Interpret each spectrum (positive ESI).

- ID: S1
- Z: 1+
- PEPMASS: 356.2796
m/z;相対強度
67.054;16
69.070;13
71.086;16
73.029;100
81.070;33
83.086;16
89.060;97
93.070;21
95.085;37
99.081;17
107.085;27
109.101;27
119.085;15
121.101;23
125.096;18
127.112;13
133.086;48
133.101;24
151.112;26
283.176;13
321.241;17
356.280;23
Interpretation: The ion is C20H38NO4+. RT 249 s.
Annotated peaks: m/z 67.054 C5H7+ | m/z 69.070 C5H9+ | m/z 71.086 C5H11+ | m/z 73.029 C3H5O2+ | m/z 81.070 C6H9+ | m/z 83.086 C6H11+ | m/z 93.070 C7H9+ | m/z 95.085 C7H11+ | m/z 99.081 C6H11O+ | m/z 107.085 C8H11+ | m/z 109.101 C8H13+ | m/z 119.085 C9H11+ | m/z 121.101 C9H13+ | m/z 125.096 C8H13O+ | m/z 127.112 C8H15O+ | m/z 133.101 C10H13+ | m/z 151.112 C10H15O+ | m/z 321.241 C20H33O3+ | m/z 356.280 precursor

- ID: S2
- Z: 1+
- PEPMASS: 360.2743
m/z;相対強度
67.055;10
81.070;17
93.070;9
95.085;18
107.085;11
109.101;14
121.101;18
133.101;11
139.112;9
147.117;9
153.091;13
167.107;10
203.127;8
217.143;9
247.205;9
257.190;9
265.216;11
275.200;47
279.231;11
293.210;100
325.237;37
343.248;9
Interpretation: The ion is C19H38NO5+. RT 250 s.
Annotated peaks: m/z 67.055 C5H7+ | m/z 81.070 C6H9+ | m/z 93.070 C7H9+ | m/z 95.085 C7H11+ | m/z 107.085 C8H11+ | m/z 109.101 C8H13+ | m/z 121.101 C9H13+ | m/z 133.101 C10H13+ | m/z 139.112 C9H15O+ | m/z 147.117 C11H15+ | m/z 153.091 C9H13O2+ | m/z 167.107 C10H15O2+ | m/z 203.127 C10H19O4+ | m/z 217.143 C11H21O4+ | m/z 247.205 C17H27O+ | m/z 257.190 C18H25O+ | m/z 265.216 C17H29O2+ | m/z 275.200 C18H27O2+ | m/z 279.231 C18H31O2+ | m/z 293.210 C18H29O3+ | m/z 325.237 C19H33O4+ | m/z 343.248 C19H35O5+

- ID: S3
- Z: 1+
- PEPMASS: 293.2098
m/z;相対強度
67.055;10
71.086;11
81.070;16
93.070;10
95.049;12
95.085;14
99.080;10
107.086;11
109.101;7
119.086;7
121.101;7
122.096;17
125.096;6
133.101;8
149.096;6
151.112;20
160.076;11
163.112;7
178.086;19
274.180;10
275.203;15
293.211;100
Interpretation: The ion is C18H29O3+. May be an in-source fragment. RT 245 s.
Annotated peaks: m/z 67.055 C5H7+ | m/z 71.086 C5H11+ | m/z 81.070 C6H9+ | m/z 93.070 C7H9+ | m/z 95.049 C6H7O+ | m/z 95.085 C7H11+ | m/z 99.080 C6H11O+ | m/z 107.086 C8H11+ | m/z 109.101 C8H13+ | m/z 119.086 C9H11+ | m/z 121.101 C9H13+ | m/z 125.096 C8H13O+ | m/z 133.101 C10H13+ | m/z 149.096 C10H13O+ | m/z 151.112 C10H15O+ | m/z 163.112 C11H15O+ | m/z 293.211 precursor

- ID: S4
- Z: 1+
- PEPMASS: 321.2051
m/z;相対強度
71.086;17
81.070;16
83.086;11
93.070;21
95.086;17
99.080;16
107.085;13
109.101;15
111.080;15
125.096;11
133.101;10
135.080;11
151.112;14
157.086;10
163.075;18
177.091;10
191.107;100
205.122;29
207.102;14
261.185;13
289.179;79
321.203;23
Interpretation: The ion is C19H29O4+. RT 247 s.
Annotated peaks: m/z 71.086 C5H11+ | m/z 81.070 C6H9+ | m/z 83.086 C6H11+ | m/z 93.070 C7H9+ | m/z 95.086 C7H11+ | m/z 99.080 C6H11O+ | m/z 107.085 C8H11+ | m/z 109.101 C8H13+ | m/z 111.080 C7H11O+ | m/z 125.096 C8H13O+ | m/z 133.101 C10H13+ | m/z 135.080 C9H11O+ | m/z 151.112 C10H15O+ | m/z 157.086 C8H13O3+ | m/z 163.075 C10H11O2+ | m/z 177.091 C11H13O2+ | m/z 191.107 C12H15O2+ | m/z 205.122 C13H17O2+ | m/z 207.102 C12H15O3+ | m/z 261.185 C17H25O2+ | m/z 289.179 C18H25O3+ | m/z 321.203 precursor

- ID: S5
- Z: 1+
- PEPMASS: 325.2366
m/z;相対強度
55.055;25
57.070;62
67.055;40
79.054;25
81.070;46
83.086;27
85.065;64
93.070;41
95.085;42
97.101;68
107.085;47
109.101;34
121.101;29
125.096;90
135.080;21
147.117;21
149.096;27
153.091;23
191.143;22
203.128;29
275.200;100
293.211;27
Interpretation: The ion is C19H33O4+. Co-elutes with S2, which gives this ion as a fragment: possibly formed in the source. RT 252 s.
Annotated peaks: m/z 55.055 C4H7+ | m/z 57.070 C4H9+ | m/z 67.055 C5H7+ | m/z 79.054 C6H7+ | m/z 81.070 C6H9+ | m/z 83.086 C6H11+ | m/z 85.065 C5H9O+ | m/z 93.070 C7H9+ | m/z 95.085 C7H11+ | m/z 97.101 C7H13+ | m/z 107.085 C8H11+ | m/z 109.101 C8H13+ | m/z 121.101 C9H13+ | m/z 125.096 C8H13O+ | m/z 135.080 C9H11O+ | m/z 147.117 C11H15+ | m/z 149.096 C10H13O+ | m/z 153.091 C9H13O2+ | m/z 191.143 C13H19O+ | m/z 203.128 C10H19O4+ | m/z 275.200 C18H27O2+ | m/z 293.211 C18H29O3+

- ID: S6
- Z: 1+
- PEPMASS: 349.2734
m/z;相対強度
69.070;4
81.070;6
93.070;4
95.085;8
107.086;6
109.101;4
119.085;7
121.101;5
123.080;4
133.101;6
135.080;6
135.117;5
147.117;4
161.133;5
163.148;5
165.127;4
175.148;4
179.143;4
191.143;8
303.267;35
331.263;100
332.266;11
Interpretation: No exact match. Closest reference: Prostaglandin A1, CCCCCC(O)C=CC1C=CC(=O)C1CCCCCCC(=O)O ([M+H-H2O]+ 319.2268), shifted by +30.0470 (+C2H6). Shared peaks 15, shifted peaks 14. That gives C22H37O3+. The formula is firmer than the structure. RT 248 s.
Annotated peaks: m/z 69.070 C5H9+ | m/z 81.070 C6H9+ | m/z 93.070 C7H9+ | m/z 95.085 C7H11+ | m/z 107.086 C8H11+ | m/z 109.101 C8H13+ | m/z 119.085 C9H11+ | m/z 121.101 C9H13+ | m/z 123.080 C8H11O+ | m/z 133.101 C10H13+ | m/z 135.080 C9H11O+ | m/z 135.117 C10H15+ | m/z 147.117 C11H15+ | m/z 161.133 C12H17+ | m/z 163.148 C12H19+ | m/z 165.127 C11H17O+ | m/z 175.148 C13H19+ | m/z 191.143 C13H19O+ | m/z 303.267 C21H35O+ | m/z 331.263 C22H35O2+

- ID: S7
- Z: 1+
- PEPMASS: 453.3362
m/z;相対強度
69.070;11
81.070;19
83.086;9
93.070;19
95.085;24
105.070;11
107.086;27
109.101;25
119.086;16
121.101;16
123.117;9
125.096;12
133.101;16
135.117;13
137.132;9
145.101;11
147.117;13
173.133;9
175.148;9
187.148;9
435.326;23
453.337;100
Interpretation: The ion is C30H45O3+. RT 248 s.
Annotated peaks: m/z 69.070 C5H9+ | m/z 81.070 C6H9+ | m/z 83.086 C6H11+ | m/z 93.070 C7H9+ | m/z 95.085 C7H11+ | m/z 105.070 C8H9+ | m/z 107.086 C8H11+ | m/z 109.101 C8H13+ | m/z 119.086 C9H11+ | m/z 121.101 C9H13+ | m/z 123.117 C9H15+ | m/z 125.096 C8H13O+ | m/z 133.101 C10H13+ | m/z 135.117 C10H15+ | m/z 137.132 C10H17+ | m/z 145.101 C11H13+ | m/z 147.117 C11H15+ | m/z 173.133 C13H17+ | m/z 175.148 C13H19+ | m/z 187.148 C14H19+ | m/z 435.326 C30H43O2+ | m/z 453.337 precursor

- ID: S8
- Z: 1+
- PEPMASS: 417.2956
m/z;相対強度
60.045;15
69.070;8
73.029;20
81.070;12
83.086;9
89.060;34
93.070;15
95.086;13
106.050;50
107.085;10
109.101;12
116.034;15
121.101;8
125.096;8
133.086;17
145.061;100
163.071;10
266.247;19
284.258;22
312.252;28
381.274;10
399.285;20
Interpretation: Likely formula C21H40N2O6 ([M+H]+, ion C21H41N2O6+). RT 248 s.
Possible structures for C21H40N2O6 [M+H]+ (probability): CCCCCCCCCCCCCC(O)CC(=O)NCC(=O)NC(CO)C(=O)O (in silico), p=0.15 | CC(C)CCCCCCCCCCC(O)CC(=O)NCC(=O)NC(CO)C(=O)O (in silico), p=0.06 | other, p=0.79
Annotated peaks: m/z 60.045 C2H6NO+ | m/z 69.070 C5H9+ | m/z 73.029 C3H5O2+ | m/z 81.070 C6H9+ | m/z 83.086 C6H11+ | m/z 93.070 C7H9+ | m/z 95.086 C7H11+ | m/z 106.050 C3H8NO3+ | m/z 107.085 C8H11+ | m/z 109.101 C8H13+ | m/z 116.034 C4H6NO3+ | m/z 121.101 C9H13+ | m/z 125.096 C8H13O+ | m/z 145.061 C5H9N2O3+ | m/z 163.071 C5H11N2O4+ | m/z 266.247 C17H32NO+ | m/z 284.258 C17H34NO2+ | m/z 312.252 C18H34NO3+ | m/z 381.274 C21H37N2O4+ | m/z 399.285 C21H39N2O5+

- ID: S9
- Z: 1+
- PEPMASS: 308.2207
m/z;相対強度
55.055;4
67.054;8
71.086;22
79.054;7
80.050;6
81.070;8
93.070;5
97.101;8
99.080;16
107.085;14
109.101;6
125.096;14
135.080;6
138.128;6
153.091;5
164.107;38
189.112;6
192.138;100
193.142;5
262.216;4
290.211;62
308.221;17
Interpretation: The ion is C18H30NO3+. RT 253 s.
Annotated peaks: m/z 55.055 C4H7+ | m/z 67.054 C5H7+ | m/z 71.086 C5H11+ | m/z 79.054 C6H7+ | m/z 80.050 C5H6N+ | m/z 81.070 C6H9+ | m/z 93.070 C7H9+ | m/z 97.101 C7H13+ | m/z 99.080 C6H11O+ | m/z 107.085 C8H11+ | m/z 109.101 C8H13+ | m/z 125.096 C8H13O+ | m/z 135.080 C9H11O+ | m/z 138.128 C9H16N+ | m/z 153.091 C9H13O2+ | m/z 164.107 C10H14NO+ | m/z 192.138 C12H18NO+ | m/z 262.216 C17H28NO+ | m/z 290.211 C18H28NO2+ | m/z 308.221 precursor

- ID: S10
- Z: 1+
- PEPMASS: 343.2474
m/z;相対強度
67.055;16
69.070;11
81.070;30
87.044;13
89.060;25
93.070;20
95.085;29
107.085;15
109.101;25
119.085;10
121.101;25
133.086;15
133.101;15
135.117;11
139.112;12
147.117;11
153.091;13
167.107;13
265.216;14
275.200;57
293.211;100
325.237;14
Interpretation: Likely formula C19H34O5 ([M+H]+, ion C19H35O5+). RT 250 s.
Possible structures for C19H34O5 [M+H]+ (probability): 13-Hydroxy-9-methoxy-10-oxo-11-octadecenoic acid, CCCCCC(O)C=CC(=O)C(CCCCCCCC(=O)O)OC, p=0.09 | other, p=0.91
Annotated peaks: m/z 67.055 C5H7+ | m/z 69.070 C5H9+ | m/z 81.070 C6H9+ | m/z 87.044 C4H7O2+ | m/z 93.070 C7H9+ | m/z 95.085 C7H11+ | m/z 107.085 C8H11+ | m/z 109.101 C8H13+ | m/z 119.085 C9H11+ | m/z 121.101 C9H13+ | m/z 133.101 C10H13+ | m/z 135.117 C10H15+ | m/z 139.112 C9H15O+ | m/z 147.117 C11H15+ | m/z 153.091 C9H13O2+ | m/z 167.107 C10H15O2+ | m/z 265.216 C17H29O2+ | m/z 275.200 C18H27O2+ | m/z 293.211 C18H29O3+ | m/z 325.237 C19H33O4+

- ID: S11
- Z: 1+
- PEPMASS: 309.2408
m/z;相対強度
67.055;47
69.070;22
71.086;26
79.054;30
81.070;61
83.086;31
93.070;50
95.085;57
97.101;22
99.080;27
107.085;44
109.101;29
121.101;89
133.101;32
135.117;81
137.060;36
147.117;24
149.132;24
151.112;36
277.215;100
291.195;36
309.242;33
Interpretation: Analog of FA 18:3;O; mass difference +14.0157, +CH2. 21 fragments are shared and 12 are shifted. Formula C19H32O3, [M+H]+. The formula is firmer than the structure. RT 242 s.
Annotated peaks: m/z 67.055 C5H7+ | m/z 69.070 C5H9+ | m/z 71.086 C5H11+ | m/z 79.054 C6H7+ | m/z 81.070 C6H9+ | m/z 83.086 C6H11+ | m/z 93.070 C7H9+ | m/z 95.085 C7H11+ | m/z 97.101 C7H13+ | m/z 99.080 C6H11O+ | m/z 107.085 C8H11+ | m/z 109.101 C8H13+ | m/z 121.101 C9H13+ | m/z 133.101 C10H13+ | m/z 135.117 C10H15+ | m/z 147.117 C11H15+ | m/z 149.132 C11H17+ | m/z 151.112 C10H15O+ | m/z 277.215 C18H29O2+ | m/z 309.242 precursor

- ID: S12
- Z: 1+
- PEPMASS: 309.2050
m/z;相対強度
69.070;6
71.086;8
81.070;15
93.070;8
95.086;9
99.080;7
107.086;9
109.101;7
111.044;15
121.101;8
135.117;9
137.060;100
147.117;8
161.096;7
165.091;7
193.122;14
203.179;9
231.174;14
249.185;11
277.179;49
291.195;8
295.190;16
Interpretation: The ion is C18H29O4+. RT 247 s.
Annotated peaks: m/z 69.070 C5H9+ | m/z 71.086 C5H11+ | m/z 81.070 C6H9+ | m/z 93.070 C7H9+ | m/z 95.086 C7H11+ | m/z 99.080 C6H11O+ | m/z 107.086 C8H11+ | m/z 109.101 C8H13+ | m/z 111.044 C6H7O2+ | m/z 121.101 C9H13+ | m/z 135.117 C10H15+ | m/z 137.060 C8H9O2+ | m/z 147.117 C11H15+ | m/z 161.096 C11H13O+ | m/z 165.091 C10H13O2+ | m/z 193.122 C12H17O2+ | m/z 203.179 C15H23+ | m/z 231.174 C16H23O+ | m/z 249.185 C16H25O2+ | m/z 277.179 C17H25O3+ | m/z 291.195 C18H27O3+ | m/z 295.190 C17H27O4+

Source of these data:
Source given for the study: environmental samples
MS platform: Q Exactive
Preparation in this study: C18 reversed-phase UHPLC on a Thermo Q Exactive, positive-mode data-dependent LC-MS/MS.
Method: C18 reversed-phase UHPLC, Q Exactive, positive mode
Project: EMP 500 Metabolomics
Tags: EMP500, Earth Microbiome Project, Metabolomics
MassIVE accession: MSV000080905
